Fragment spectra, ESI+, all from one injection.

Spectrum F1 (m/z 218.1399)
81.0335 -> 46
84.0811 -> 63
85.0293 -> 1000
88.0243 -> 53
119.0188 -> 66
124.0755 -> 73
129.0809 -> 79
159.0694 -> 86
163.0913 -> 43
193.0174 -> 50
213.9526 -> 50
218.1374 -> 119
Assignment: Fragments: 124.0755 C7H10NO+, 85.0293 C4H5O2+, 84.0811 C5H10N+. Composition C10H20NO4+; not identified further. RT 34 s.

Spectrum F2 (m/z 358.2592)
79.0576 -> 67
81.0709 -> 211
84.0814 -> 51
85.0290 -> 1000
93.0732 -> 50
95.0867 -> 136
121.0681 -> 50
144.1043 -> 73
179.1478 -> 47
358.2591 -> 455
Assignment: Assigned ions: 144.1043 C7H14NO2+, 95.0867 C7H11+, 85.0290 C4H5O2+, 81.0709 C6H9+. acylcarnitine; CAR 12:1;O; C19H35NO5; [M+H]+. RT 168 s.

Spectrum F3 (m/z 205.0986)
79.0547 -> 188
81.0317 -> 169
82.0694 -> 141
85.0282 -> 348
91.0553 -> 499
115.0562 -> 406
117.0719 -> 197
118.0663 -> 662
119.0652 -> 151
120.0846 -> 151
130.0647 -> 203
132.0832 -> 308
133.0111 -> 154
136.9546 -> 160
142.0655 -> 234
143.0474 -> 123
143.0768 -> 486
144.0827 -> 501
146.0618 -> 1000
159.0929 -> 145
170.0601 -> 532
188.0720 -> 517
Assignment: The precursor loses H3N (ammonia) to 188.0720. [M+H]+ of C11H12N2O2. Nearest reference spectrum Tryptophan, NC(Cc1c[nH]c2ccccc12)C(=O)O; the fit is partial, so an isomer is as likely. RT 106 s.

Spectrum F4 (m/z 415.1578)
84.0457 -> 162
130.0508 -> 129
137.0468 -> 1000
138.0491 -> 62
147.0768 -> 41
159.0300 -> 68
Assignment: Not annotated. RT 35 s.

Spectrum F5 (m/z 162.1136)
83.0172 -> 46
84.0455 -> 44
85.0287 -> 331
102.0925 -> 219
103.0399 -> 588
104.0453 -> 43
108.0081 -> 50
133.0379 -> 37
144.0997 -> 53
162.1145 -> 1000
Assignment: Composition C7H16NO3+; not identified further. RT 40 s.

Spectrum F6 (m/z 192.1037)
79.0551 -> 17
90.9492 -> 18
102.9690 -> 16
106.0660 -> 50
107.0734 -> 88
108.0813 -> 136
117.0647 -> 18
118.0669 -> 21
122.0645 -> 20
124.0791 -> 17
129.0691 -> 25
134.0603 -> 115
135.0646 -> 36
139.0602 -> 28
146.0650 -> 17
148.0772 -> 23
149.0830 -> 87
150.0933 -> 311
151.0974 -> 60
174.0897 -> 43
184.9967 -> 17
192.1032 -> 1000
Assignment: Main product ions: 150.0933 C9H12NO+, 134.0603 C8H8NO+, 108.0813 C7H10N+, 106.0660 C7H8N+. Composition C11H14NO2+; not identified further. RT 152 s.

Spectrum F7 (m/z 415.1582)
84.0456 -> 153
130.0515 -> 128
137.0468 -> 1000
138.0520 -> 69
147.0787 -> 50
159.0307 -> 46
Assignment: No confident match or formula. RT 40 s.

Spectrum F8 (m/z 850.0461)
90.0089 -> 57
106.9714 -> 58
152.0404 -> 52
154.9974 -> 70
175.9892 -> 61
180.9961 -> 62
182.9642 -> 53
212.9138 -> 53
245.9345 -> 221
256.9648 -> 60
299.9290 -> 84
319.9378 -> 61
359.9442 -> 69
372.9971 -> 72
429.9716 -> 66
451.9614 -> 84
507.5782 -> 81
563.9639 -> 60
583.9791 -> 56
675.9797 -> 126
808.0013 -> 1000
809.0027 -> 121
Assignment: No annotation. RT 109 s.

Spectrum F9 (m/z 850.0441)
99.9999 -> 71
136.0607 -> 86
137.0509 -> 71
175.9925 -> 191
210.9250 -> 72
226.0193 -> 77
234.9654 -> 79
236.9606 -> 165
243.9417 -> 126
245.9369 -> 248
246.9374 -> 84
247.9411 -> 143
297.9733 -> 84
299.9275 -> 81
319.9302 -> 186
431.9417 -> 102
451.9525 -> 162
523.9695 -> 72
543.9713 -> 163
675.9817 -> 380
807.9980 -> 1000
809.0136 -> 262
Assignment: Unassigned. RT 71 s.

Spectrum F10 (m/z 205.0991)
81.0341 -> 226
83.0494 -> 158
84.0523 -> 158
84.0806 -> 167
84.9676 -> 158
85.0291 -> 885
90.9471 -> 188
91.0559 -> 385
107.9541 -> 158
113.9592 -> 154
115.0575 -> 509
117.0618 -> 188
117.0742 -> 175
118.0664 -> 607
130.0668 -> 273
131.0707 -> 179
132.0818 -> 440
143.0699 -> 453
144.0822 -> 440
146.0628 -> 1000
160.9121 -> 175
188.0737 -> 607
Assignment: Main product ions: 188.0737 C11H10NO2+, 146.0628 C9H8NO+, 132.0818 C9H10N+, 118.0664 C8H8N+. Level 3: C11H12N2O2 | [M+H]+ | Tryptophan or isomer | NC(Cc1c[nH]c2ccccc12)C(=O)O. RT 72 s.

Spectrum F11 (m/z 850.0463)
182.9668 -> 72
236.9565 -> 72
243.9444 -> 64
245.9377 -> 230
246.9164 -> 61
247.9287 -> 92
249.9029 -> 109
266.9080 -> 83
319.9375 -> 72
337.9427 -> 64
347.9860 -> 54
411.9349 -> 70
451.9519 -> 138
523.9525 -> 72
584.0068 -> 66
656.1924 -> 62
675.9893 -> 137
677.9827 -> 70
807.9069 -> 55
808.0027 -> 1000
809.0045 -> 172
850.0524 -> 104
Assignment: No annotation. RT 73 s.

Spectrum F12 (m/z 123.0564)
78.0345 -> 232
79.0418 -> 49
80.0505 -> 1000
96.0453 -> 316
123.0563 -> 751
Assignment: Fragment formulas: 96.0453 C5H6NO+, 80.0505 C5H6N+, 78.0345 C5H4N+. C6H6N2O, seen as [M+H]+; assigned to Nicotinamide, NC(=O)c1cccnc1. RT 124 s.
Structure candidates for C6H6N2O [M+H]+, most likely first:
- Nicotinamide, NC(=O)c1cccnc1: 0.91
- not listed: 0.09

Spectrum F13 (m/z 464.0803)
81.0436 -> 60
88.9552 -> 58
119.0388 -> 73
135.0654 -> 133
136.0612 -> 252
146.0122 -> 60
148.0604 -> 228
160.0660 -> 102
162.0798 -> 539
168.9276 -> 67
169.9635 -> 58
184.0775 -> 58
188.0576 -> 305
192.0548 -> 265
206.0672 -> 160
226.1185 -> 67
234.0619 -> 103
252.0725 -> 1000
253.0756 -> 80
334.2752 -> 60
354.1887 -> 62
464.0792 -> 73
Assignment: Fragments: 136.0612 C4H10NO4+, 135.0654 C5H11O4+. Level 3: C14H18N5O11P | [M+H]+ | 2-[[9-[(2S,3S,4R,5R)-3,4-dihydroxy-5-(phosphonooxymethyl)oxolan-2-yl]purin-6-yl]amino]butanedioic acid or isomer | O=C(O)CC(Nc1ncnc2c1ncn2C1OC(COP(=O)(O)O)C(O)C1O)C(=O)O. RT 109 s.

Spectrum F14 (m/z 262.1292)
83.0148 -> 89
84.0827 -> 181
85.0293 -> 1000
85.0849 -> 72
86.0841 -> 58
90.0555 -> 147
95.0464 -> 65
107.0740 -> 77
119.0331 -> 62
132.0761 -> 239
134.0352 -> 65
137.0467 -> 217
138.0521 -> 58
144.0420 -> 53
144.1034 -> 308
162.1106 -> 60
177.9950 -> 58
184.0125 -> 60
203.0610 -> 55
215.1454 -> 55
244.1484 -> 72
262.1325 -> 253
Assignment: Fragments are those of a acylcarnitine. Mass fits CAR 4:1;O2, C11H19NO6, as [M+H]+. Only the carbons, unsaturation and extra oxygens of the chain are known. RT 33 s.

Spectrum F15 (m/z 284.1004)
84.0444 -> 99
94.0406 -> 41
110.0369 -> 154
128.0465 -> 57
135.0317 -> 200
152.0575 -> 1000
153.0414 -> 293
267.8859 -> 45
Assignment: C10H14N5O5+; most likely C10H13N5O5 as [M+H]+. No structure assigned. RT 36 s.
Structure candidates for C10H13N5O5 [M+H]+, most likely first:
- Guanosine, Nc1nc2c(ncn2C2OC(CO)C(O)C2O)c(=O)[nH]1: 0.42
- not listed: 0.58

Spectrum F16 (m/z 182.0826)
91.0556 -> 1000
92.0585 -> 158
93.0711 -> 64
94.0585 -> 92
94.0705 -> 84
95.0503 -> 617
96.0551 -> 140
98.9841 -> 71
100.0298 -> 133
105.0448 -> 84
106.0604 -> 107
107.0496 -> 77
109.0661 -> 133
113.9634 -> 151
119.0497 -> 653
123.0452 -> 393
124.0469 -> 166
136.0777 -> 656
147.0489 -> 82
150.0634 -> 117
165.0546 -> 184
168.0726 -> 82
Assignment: Fragments: 136.0777 C8H10NO+, 119.0497 C8H7O+, 95.0503 C6H7O+, 91.0556 C7H7+. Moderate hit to Tyrosine, NC(Cc1ccc(O)cc1)C(=O)O; C9H11NO3 as [M+H]+. The formula is firmer than the structure. RT 34 s.

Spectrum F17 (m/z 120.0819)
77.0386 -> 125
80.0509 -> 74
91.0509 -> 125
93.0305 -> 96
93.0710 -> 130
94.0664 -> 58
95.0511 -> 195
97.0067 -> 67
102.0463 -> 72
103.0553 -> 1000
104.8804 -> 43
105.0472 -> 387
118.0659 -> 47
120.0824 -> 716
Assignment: Fragments: 103.0553 C8H7+, 94.0664 C6H8N+, 93.0710 C7H9+, 80.0509 C5H6N+, 77.0386 C6H5+. Composition C8H10N+; not identified further. RT 39 s.

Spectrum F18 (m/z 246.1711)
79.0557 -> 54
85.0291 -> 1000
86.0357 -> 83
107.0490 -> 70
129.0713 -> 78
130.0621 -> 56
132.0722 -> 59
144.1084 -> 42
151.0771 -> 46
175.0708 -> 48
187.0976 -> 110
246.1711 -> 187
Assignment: Fragments: 187.0976 C9H15O4+, 85.0291 C4H5O2+. Composition C12H24NO4+; not identified further. RT 145 s.

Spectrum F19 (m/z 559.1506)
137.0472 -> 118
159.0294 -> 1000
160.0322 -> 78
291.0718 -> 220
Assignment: Composition C20H24N8NaO10+; not identified further. RT 36 s.
Structure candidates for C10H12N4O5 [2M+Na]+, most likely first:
- Inosine, O=c1nc[nH]c2c1ncn2C1OC(CO)C(O)C1O: 0.30
- not listed: 0.70

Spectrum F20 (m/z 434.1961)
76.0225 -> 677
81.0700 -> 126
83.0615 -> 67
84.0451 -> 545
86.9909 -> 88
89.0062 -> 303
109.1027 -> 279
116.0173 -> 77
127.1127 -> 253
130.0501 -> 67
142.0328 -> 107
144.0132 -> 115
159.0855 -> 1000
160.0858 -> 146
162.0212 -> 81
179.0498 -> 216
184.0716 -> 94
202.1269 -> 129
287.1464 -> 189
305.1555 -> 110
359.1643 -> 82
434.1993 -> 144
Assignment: Peaks explained: 159.0855 C8H15OS+, 89.0062 C3H5OS+, 84.0451 C4H6NO+, 76.0225 C2H6NS+. C18H32N3O7S+; most likely C18H31N3O7S as [M+H]+. No structure assigned. RT 156 s.
Structure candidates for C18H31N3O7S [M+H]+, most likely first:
- CCCCCC(=O)CCSCC(NC(=O)CCC(N)C(=O)O)C(=O)NCC(=O)O (in silico): 0.15
- CCCCCC(CC=O)SCC(NC(=O)CCC(N)C(=O)O)C(=O)NCC(=O)O: 0.11
- not listed: 0.74

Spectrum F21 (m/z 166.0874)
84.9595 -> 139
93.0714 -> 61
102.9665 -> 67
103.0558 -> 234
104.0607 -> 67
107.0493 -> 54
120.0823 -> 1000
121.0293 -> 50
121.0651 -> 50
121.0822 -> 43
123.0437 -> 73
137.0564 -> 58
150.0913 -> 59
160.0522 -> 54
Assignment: Main product ions: 120.0823 C8H10N+, 103.0558 C8H7+. C9H11NO2, seen as [M+H]+; assigned to Phenylalanine, NC(Cc1ccccc1)C(=O)O. RT 91 s.
Structure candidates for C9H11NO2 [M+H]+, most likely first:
- Phenylalanine, NC(Cc1ccccc1)C(=O)O: 0.90
- not listed: 0.10

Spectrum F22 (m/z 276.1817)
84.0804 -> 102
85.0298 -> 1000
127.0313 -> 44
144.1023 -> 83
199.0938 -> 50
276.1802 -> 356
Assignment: Assigned ions: 85.0298 C4H5O2+, 84.0804 C5H10N+. CAR 6:0;O, C13H25NO5, [M+H]+; acylcarnitine by its class-specific fragments. RT 138 s.

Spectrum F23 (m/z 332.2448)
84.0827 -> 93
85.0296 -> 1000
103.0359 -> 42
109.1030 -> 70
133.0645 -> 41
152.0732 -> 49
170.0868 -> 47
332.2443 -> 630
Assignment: Peaks explained: 152.0732 C8H10NO2+, 133.0645 C9H9O+, 109.1030 C8H13+, 85.0296 C4H5O2+, 84.0827 C5H10N+. [M+H]+ of CAR 10:0;O, C17H33NO5 (rule-based lipid annotation). RT 161 s.

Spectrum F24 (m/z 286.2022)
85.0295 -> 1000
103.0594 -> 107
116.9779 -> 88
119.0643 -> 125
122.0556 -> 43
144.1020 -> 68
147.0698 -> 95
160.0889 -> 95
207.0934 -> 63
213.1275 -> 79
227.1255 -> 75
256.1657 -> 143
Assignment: Assigned ions: 144.1020 C7H14NO2+, 85.0295 C4H5O2+. Composition C15H28NO4+; not identified further. RT 159 s.

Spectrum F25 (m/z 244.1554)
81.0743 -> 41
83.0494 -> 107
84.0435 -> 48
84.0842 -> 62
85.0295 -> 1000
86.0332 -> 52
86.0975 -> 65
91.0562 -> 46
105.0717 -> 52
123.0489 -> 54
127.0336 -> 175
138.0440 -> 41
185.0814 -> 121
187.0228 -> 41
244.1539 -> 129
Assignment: Peaks explained: 185.0814 C9H13O4+, 85.0295 C4H5O2+. Composition C12H22NO4+; not identified further. RT 144 s.

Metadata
Organism: Mus musculus
MS platform: maXis
Study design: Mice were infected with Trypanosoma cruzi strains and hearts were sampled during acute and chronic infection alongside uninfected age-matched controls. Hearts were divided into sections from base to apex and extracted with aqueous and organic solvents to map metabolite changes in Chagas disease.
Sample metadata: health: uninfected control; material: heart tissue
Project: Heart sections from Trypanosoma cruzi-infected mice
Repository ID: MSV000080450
